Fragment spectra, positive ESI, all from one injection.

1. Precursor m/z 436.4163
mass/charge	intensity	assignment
81.0724	8
83.0854	9	C6H11+
84.0805	60	C5H10N+
85.0648	54	C5H9O+
86.0604	18	C4H8NO+
87.0431	3
95.0853	10	C7H11+
97.1012	12	C7H13+
102.0917	100	C5H12NO+
103.0931	3
104.0717	38	C4H10NO2+
109.1014	12	C8H13+
111.1153	5
121.1027	5
123.0412	6
123.1164	7	C9H15+
135.1179	7	C10H15+
141.1286	3	C9H17O+
151.1526	3
179.0657	6
193.0846	4
209.0799	5
235.1321	4
251.0861	3
265.1052	3
267.1215	3
307.1547	5
317.3200	6	C23H41+ (C5H13NO2 lost)
319.1917	3
335.3325	12	C23H43O+ (C5H11NO lost)
336.3367	3
364.3619	13
365.3614	2
406.3687	10
434.2534	3
436.4146	58	precursor
Assignment: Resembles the [M+H]+ spectrum of FA 23:1 amide of gamma-aminobutyric acid (m/z 438.3942); the precursor differs by +CH2 -O. Likely C28H53NO2, observed as [M+H]+. The scaffold is a hypothesis. tR 10.1 min.

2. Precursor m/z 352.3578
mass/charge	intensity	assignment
81.0708	24	C6H9+
83.0864	76	C6H11+
85.1020	15	C6H13+
86.0607	24	C4H8NO+
93.0697	37	C7H9+
95.0850	76	C7H11+
97.0646	34	C6H9O+
97.1009	70	C7H13+
100.0758	57	C5H10NO+
107.0857	37	C8H11+
109.1012	35	C8H13+
111.0805	47	C7H11O+
111.1177	47	C8H15+
114.0919	56	C6H12NO+
121.1012	79	C9H13+
123.1157	18
125.0963	47	C8H13O+
128.1070	42	C7H14NO+
135.1171	100	C10H15+
137.1323	18	C10H17+
139.1121	38	C9H15O+
142.1219	29
149.1328	72	C11H17+
153.1284	30	C10H17O+ (C13H29N lost)
156.1382	31	C9H18NO+ (C14H28 lost)
163.1494	40	C12H19+ (C11H27NO lost)
170.1530	18
177.1635	24	C13H21+ (C10H25NO lost)
184.1714	18
191.1805	23	C14H23+ (C9H23NO lost)
198.1872	22
205.1945	18
310.3478	21	C21H44N+ (C2H2O lost)
317.3217	76	C23H41+ (H2O + NH3 lost)
335.3326	62	C23H43O+ (NH3 lost)
352.3587	99	precursor
Assignment: Ion formula C23H46NO+; adduct and structure open. Class: Fatty Acyls. Estimated probability 0.98. tR 10.2 min.

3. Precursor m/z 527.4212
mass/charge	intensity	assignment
97.1024	3
109.1014	4	C8H13+
118.0649	4	C8H8N+
123.0406	2
123.1179	3
130.0658	27	C9H8N+
131.0687	3
136.0752	29	C8H10NO+
137.0782	2
146.0601	3
148.0760	100	C9H10NO+
149.0791	9
158.0601	33	C10H8NO+
159.0652	5
164.0722	5
165.1030	4
174.0665	5
174.0922	20	C11H12NO+
175.0928	4
176.0706	10	C10H10NO2+
178.0314	2
193.0971	6	C10H13N2O2+
195.0591	3
209.0790	2
317.3190	3
335.3319	12	C23H43O+ (C10H12N2O2 lost)
336.3349	2
364.3590	20	C24H46NO+ (C9H9NO2 lost)
365.3612	7
389.3428	4	C26H45O2+ (C7H10N2O lost)
406.3687	20	C26H48NO2+ (C7H7NO lost)
407.3707	8
499.4271	2
509.4129	5	C33H53N2O2+ (H2O lost)
Assignment: Tentative composition C33H55N2O3+. Estimated probability 0.80. tR 10.3 min.

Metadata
MS platform: maXis
Run type: standard
Method: LC-MS/MS positive mode, maXis Q-ToF
Material: synthetic N-acyl amide mixture from C23:1 fatty acid
Project: Synthetic mixtures of acyl amides
